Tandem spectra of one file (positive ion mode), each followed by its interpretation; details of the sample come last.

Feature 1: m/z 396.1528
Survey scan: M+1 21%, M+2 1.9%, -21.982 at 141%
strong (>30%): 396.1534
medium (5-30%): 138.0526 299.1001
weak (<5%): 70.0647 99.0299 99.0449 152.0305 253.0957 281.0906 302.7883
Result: Ion C19H23N3NaO5+, likely [M+Na]+ of C19H23N3O5; structure open. Confidence 0.98. RT = 8.4 min CE 32.
Annotated peaks: 138.0526 = C5H9NNaO2+ | 253.0957 = C13H14N2NaO2+ | 281.0906 = C14H14N2NaO3+ | 299.1001 = C14H16N2NaO4+ | 396.1534 = C19H23N3NaO5+ (precursor)
Chance of each structure for C19H23N3O5 [M+Na]+: O=C1CCC(C(=O)NC(Cc2ccccc2)C(=O)N2CCCC2C(=O)O)N1: 48% | CC(C)CC(C(=O)N1CCCC1C(=O)O)n1c(O)nc2ccccc2c1=O: 5% | not listed: 47%

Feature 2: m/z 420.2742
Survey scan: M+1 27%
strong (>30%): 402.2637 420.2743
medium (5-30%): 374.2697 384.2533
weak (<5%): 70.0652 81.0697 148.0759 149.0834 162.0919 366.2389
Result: Ion C24H38NO5+, likely [M+H]+ of C24H37NO5; structure open. Confidence 0.86. RT = 8.4 min CE 32.
Annotated peaks: 70.0652 = C4H8N+ | 81.0697 = C6H9+ | 148.0759 = C9H10NO+ | 162.0919 = C10H12NO+ | 374.2697 = C23H36NO3+ | 384.2533 = C24H34NO3+ | 402.2637 = C24H36NO4+ | 420.2743 = C24H38NO5+ (precursor)
Chance of each structure for C24H37NO5 [M+H]+: Aspochalasin E, CC1=CC2C=C(C)C(C)C3C(CC(C)C)NC(=O)C23C(=O)CC(O)C(O)C(O)CC1: 15% | not listed: 85%

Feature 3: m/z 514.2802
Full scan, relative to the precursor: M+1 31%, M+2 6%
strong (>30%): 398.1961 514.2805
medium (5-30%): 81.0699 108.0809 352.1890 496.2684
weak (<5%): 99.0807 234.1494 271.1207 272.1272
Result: Tentative composition C29H40NO7+. Confidence 0.81. RT = 8.4 min CE 32.
Annotated peaks: 81.0699 = C6H9+ | 99.0807 = C6H11O+ | 108.0809 = C7H10N+ | 234.1494 = C14H20NO2+ | 271.1207 = C16H17NO3+• | 352.1890 = C19H28O6+• | 398.1961 = C23H28NO5+ | 496.2684 = C29H38NO6+ | 514.2805 = C29H40NO7+ (precursor)

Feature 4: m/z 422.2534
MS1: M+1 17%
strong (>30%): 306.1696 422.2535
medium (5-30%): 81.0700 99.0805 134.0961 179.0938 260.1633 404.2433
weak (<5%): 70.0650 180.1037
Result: Tentative composition C23H36NO6+. Confidence 0.51. RT = 8.5 min CE 32.
Annotated peaks: 70.0650 = C4H8N+ | 81.0700 = C6H9+ | 99.0805 = C6H11O+ | 134.0961 = C9H12N+ | 179.0938 = C10H13NO2+• | 306.1696 = C17H24NO4+ | 404.2433 = C23H34NO5+ | 422.2535 = C23H36NO6+ (precursor)

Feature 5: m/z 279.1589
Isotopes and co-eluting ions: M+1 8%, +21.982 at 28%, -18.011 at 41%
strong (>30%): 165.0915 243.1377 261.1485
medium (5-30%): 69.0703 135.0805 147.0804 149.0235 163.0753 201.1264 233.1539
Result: Ion C16H23O4+, likely [M+H]+ of C16H22O4; structure open. Confidence 0.92. RT = 8.5 min CE 32.
Annotated peaks: 69.0703 = C5H9+ | 135.0805 = C9H11O+ | 147.0804 = C10H11O+ | 149.0235 = C8H5O3+ | 163.0753 = C10H11O2+ | 165.0915 = C10H13O2+ | 233.1539 = C15H21O2+ | 243.1377 = C16H19O2+ | 261.1485 = C16H21O3+

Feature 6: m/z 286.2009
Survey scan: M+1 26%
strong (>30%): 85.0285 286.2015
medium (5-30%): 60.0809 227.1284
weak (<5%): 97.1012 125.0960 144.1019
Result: Composition C15H28NO4+; not identified further. Class: Fatty Acyls. Confidence 1.00. RT = 8.5 min CE 32.
Annotated peaks: 60.0809 = C3H10N+ | 85.0285 = C4H5O2+ | 125.0960 = C8H13O+ | 227.1284 = C12H19O4+ | 286.2015 = C15H28NO4+ (precursor)

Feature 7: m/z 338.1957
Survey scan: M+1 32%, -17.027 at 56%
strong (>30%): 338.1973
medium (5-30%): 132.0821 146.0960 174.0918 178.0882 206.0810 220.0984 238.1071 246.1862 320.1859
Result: Composition C18H28NO5+; not identified further. Confidence 0.94. RT = 8.5 min CE 32.
Annotated peaks: 146.0960 = C10H12N+ | 174.0918 = C11H12NO+ | 206.0810 = C11H12NO3+ | 238.1071 = C12H16NO4+ | 246.1862 = C16H24NO+ | 320.1859 = C18H26NO4+ | 338.1973 = C18H28NO5+ (precursor)

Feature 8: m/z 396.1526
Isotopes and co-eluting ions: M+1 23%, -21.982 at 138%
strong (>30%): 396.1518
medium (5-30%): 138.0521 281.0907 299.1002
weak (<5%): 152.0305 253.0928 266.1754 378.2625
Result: Ion C19H23N3NaO5+, likely [M+Na]+ of C19H23N3O5; structure open. Confidence 0.98. RT = 8.5 min CE 32.
Annotated peaks: 138.0521 = C5H9NNaO2+ | 281.0907 = C14H14N2NaO3+ | 299.1002 = C14H16N2NaO4+ | 396.1518 = C19H23N3NaO5+ (precursor)
Chance of each structure for C19H23N3O5 [M+Na]+: O=C1CCC(C(=O)NC(Cc2ccccc2)C(=O)N2CCCC2C(=O)O)N1: 48% | CC(C)CC(C(=O)N1CCCC1C(=O)O)n1c(O)nc2ccccc2c1=O: 5% | not listed: 47%

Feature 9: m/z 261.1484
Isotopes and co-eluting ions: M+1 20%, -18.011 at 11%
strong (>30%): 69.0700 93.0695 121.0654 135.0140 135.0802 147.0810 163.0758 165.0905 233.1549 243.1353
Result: Composition C16H21O3+; not identified further. Confidence 1.00. RT = 8.5 min CE 32.
Annotated peaks: 69.0700 = C5H9+ | 93.0695 = C7H9+ | 121.0654 = C8H9O+ | 135.0802 = C9H11O+ | 147.0810 = C10H11O+ | 163.0758 = C10H11O2+ | 165.0905 = C10H13O2+

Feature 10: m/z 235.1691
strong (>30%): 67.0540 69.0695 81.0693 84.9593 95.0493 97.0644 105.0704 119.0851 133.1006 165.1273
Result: Composition C15H23O2+; not identified further. Confidence 1.00. RT = 8.6 min CE 32.
Annotated peaks: 67.0540 = C5H7+ | 69.0695 = C5H9+ | 81.0693 = C6H9+ | 95.0493 = C6H7O+ | 97.0644 = C6H9O+ | 105.0704 = C8H9+ | 119.0851 = C9H11+ | 133.1006 = C10H13+ | 165.1273 = C11H17O+

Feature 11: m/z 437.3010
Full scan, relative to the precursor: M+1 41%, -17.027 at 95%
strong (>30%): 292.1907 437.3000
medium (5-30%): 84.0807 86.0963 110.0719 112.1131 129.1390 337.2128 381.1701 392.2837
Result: Composition C24H41N2O5+; not identified further. This ion alone may not settle the call. Confidence 0.94. RT = 8.6 min CE 32.
Annotated peaks: 84.0807 = C5H10N+ | 86.0963 = C5H12N+ | 112.1131 = C7H14N+ | 129.1390 = C7H17N2+ | 292.1907 = C17H26NO3+ | 337.2128 = C18H29N2O4+ | 437.3000 = C24H41N2O5+ (precursor)

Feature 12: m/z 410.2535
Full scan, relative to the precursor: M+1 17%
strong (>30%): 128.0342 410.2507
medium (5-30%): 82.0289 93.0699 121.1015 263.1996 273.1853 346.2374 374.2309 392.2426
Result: No confident match or formula. RT = 8.6 min CE 32.

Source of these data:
Mass spectrometer: Thermo Q Exactive HF-X Orbitrap
Run type: pooled QC
This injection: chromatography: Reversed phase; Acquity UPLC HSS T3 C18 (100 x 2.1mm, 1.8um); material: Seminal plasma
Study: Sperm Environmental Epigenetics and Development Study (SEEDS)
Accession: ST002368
